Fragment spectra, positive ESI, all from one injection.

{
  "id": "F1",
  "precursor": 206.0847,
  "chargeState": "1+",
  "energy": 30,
  "peaks": [[56.0501, 25, "C3H6N+"], [57.0342, 6, "C3H5O+"], [61.0113, 8, "C2H5S+"], [102.0550, 5, "C4H8NO2+"], [104.0527, 100, "C4H10NS+"], [112.0757, 22, "C6H10NO+ (loss of C2H6O2S)"], [133.0316, 30, "C5H9O2S+ (piece *C(CCSC)C(=O)O)"], [150.0583, 57, "C5H12NO2S+ (piece *NC(CCSC)C(=O)O)"], [158.0811, 40, "C7H12NO3+ (loss of CH4S)"], [160.0792, 12, "C7H14NOS+ (loss of CH2O2)"]]
}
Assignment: C8H15NO3S, [M+H]+, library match (level 2). SMILES CCC(=O)NC(CCSC)C(=O)O. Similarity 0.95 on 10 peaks. Elutes at 355 s.

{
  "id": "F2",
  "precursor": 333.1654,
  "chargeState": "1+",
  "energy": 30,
  "peaks": [[70.0655, 5, "C4H8N+"], [84.0445, 14, "C4H6NO+"], [84.0809, 10, "C5H10N+"], [86.0965, 58, "C5H12N+"], [102.0550, 18, "C4H8NO2+"], [116.0704, 5, "C5H10NO2+"], [130.0497, 19, "C5H8NO3+"], [148.0604, 83, "C5H10NO4+"], [158.1175, 100, "C8H16NO2+"], [186.1122, 21, "C9H16NO3+"]]
}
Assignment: Ion C14H25N2O7+, likely [M+H]+ of C14H24N2O7; structure open. Likely class: Polypeptides. Elutes at 356 s.
Structure candidates for C14H24N2O7 [M+H]+, most likely first: CCC(C)C(NC(=O)C(C)O)C(=O)NC(CCC(=O)O)C(=O)O (in silico): 20%; not listed: 80%

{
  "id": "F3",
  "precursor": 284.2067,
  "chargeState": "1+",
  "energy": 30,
  "peaks": [[59.0497, 33, "C3H7O+"], [70.0655, 18], [84.0808, 25], [86.0965, 14], [89.0597, 100, "C4H9O2+"], [90.0627, 16], [133.0858, 74, "C6H13O3+"], [151.0962, 16, "C6H15O4+"], [209.1379, 28, "C9H21O5+ (loss of C3H9NO)"], [267.1808, 62, "C12H27O6+ (loss of NH3)"]]
}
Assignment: The ion is C12H30NO6+. Likely class: Organooxygen compounds. Elutes at 358 s.

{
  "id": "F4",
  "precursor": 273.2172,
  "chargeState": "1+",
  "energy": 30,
  "peaks": [[69.0703, 9, "C5H9+"], [84.0808, 6, "C5H10N+"], [86.0965, 95, "C5H12N+"], [103.1227, 5, "C5H15N2+"], [170.1171, 8, "C9H16NO2+"], [228.1232, 4], [237.1960, 16, "C14H25N2O+ (loss of 2 H2O)"], [238.1803, 6, "C14H24NO2+ (loss of H2O + NH3)"], [255.2066, 11, "C14H27N2O2+ (loss of H2O)"], [273.2170, 100, "precursor"]]
}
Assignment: Ion C14H29N2O3+, likely [M+H]+ of C14H28N2O3; structure open. Likely class: Fatty Acyls. Elutes at 359 s.
Structure candidates for C14H28N2O3 [M+H]+, most likely first: NCCCCCNC(=O)CCCCCCCC(=O)O (in silico): 20%; not listed: 80%

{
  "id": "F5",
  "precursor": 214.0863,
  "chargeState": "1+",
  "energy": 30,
  "peaks": [[105.0334, 4, "C7H5O+"], [130.0651, 3], [154.0651, 40, "C11H8N+ (loss of C2H4O2)"], [162.1122, 8], [168.0807, 100, "C12H10N+ (loss of CH2O2)"], [169.0874, 7], [170.0958, 6, "C12H12N+ (loss of CO2)"], [172.0750, 6, "C11H10NO+ (loss of C2H2O)"], [196.0754, 9, "C13H10NO+ (loss of H2O)"], [214.0862, 25, "precursor"]]
}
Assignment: The ion is C13H12NO2+. Elutes at 360 s.

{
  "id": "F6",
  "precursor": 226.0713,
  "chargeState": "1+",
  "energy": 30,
  "peaks": [[84.0809, 4], [97.0286, 7, "C5H5O2+"], [114.0917, 8], [126.0553, 4, "C6H8NO2+"], [138.0554, 5, "C7H8NO2+ (loss of C3H4O3)"], [166.0498, 36, "C8H8NO3+ (loss of C2H4O2)"], [180.0657, 5, "C9H10NO3+ (loss of CH2O2)"], [208.0603, 100, "C10H10NO4+ (loss of H2O)"], [209.0635, 5], [226.0712, 29, "precursor"]]
}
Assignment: Ion formula probably C10H12NO5+. Elutes at 362 s.

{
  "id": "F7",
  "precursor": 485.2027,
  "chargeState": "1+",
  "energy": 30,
  "peaks": [[74.0604, 100, "C3H8NO+"], [130.0650, 73, "C9H8N+"], [157.0763, 24, "C10H9N2+"], [158.0600, 22, "C10H8NO+"], [175.0864, 29, "C10H11N2O+"], [187.0861, 24, "C11H11N2O+"], [269.0919, 29, "C15H13N2O3+"], [276.1343, 27, "C14H18N3O3+"], [304.1290, 96, "C15H18N3O4+"], [485.2020, 60, "precursor"]]
}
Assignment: Ion C24H29N4O7+, likely [M+H]+ of C24H28N4O7; structure open. Elutes at 365 s.

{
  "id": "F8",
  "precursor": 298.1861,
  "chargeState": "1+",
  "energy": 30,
  "peaks": [[70.0657, 5], [84.0810, 3], [86.0965, 2], [87.0442, 100, "C4H7O2+"], [89.0598, 4, "C4H9O2+"], [120.0806, 2], [281.0956, 9], [281.1595, 7, "C12H25O7+ (loss of NH3)"]]
}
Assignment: The ion is C12H28NO7+. Elutes at 365 s.

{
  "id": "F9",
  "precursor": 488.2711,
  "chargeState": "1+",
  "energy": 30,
  "peaks": [[72.0812, 49, "C4H10N+"], [84.0444, 80, "C4H6NO+"], [86.0965, 40, "C5H12N+"], [101.0708, 100, "C4H9N2O+"], [183.1123, 64, "C9H15N2O2+"], [201.1234, 44, "C9H17N2O3+"], [242.1497, 76, "C11H20N3O3+"], [243.1337, 58, "C11H19N2O4+"], [260.1602, 69, "C11H22N3O4+"], [339.1659, 63, "C15H23N4O5+"]]
}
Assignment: Ion C21H38N5O8+, likely [M+H]+ of C21H37N5O8; structure open. Elutes at 366 s.

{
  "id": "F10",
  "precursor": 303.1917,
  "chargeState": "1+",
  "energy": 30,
  "peaks": [[69.0704, 7, "C5H9+"], [76.0397, 9, "C2H6NO2+"], [98.0964, 12, "C6H12N+"], [124.0756, 5, "C7H10NO+"], [144.1019, 100, "C7H14NO2+"], [159.0915, 5, "C10H11N2+"], [160.0954, 5], [180.1019, 21], [286.1257, 6], [303.1939, 11, "precursor"]]
}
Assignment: Ion C14H27N2O5+, likely [M+H]+ of C14H26N2O5; structure open. Likely class: Carboxylic acids and derivatives. Elutes at 367 s.

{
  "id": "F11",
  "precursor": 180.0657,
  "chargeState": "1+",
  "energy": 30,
  "peaks": [[54.9719, 1], [68.0501, 2, "C4H6N+"], [79.9878, 1], [85.0286, 5, "C4H5O2+ (loss of C5H5NO)"], [106.0650, 22, "C7H8N+ (loss of C2H2O3)"], [121.0649, 2, "C8H9O+ (loss of CHNO2)"], [134.0600, 42, "C8H8NO+ (loss of CH2O2)"], [152.0705, 12, "C8H10NO2+ (loss of CO)"], [157.9931, 2], [180.0655, 100, "precursor"]]
}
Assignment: The ion is C9H10NO3+. Elutes at 368 s.
Structure candidates, most likely first: 2-pyrrol-1-ylpentanedioic acid, O=C(O)CCC(C(=O)O)n1cccc1 as [M+H-H2O]+: 21%; 8-oxo-6,7-dihydro-5H-indolizine-5-carboxylic acid, O=C1CCC(C(=O)O)n2cccc21 as [M+H]+: 3%; not listed: 76%

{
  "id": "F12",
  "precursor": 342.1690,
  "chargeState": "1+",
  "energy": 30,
  "peaks": [[58.0657, 43, "C3H8N+"], [73.0289, 40, "C3H5O2+"], [89.0597, 10], [103.0390, 13, "C4H7O3+"], [117.0546, 9, "C5H9O3+"], [265.0862, 28, "C17H13O3+ (loss of C3H11NO)"], [282.0885, 7, "C17H14O4+•"], [297.1124, 36, "C18H17O4+ (loss of C2H7N)"], [325.1497, 12], [342.1701, 100, "precursor"]]
}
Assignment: Ion C20H24NO4+, likely [M]+ of C20H24NO4; structure open. Elutes at 369 s.
Structure candidates, most likely first: Magnoflorine, COc1cc2c3c(c1[O-])-c1c(ccc(OC)c1O)CC3[N+](C)(C)CC2 as [M+H]+: 10%; COc1cc2c(cc1O)CC1c3c(cc(O)c(OC)c3-2)CC[N+]1(C)C as [M]+: 4%; not listed: 86%

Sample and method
Acquired on: Thermo Scientific Q Exactive Plus
Accession: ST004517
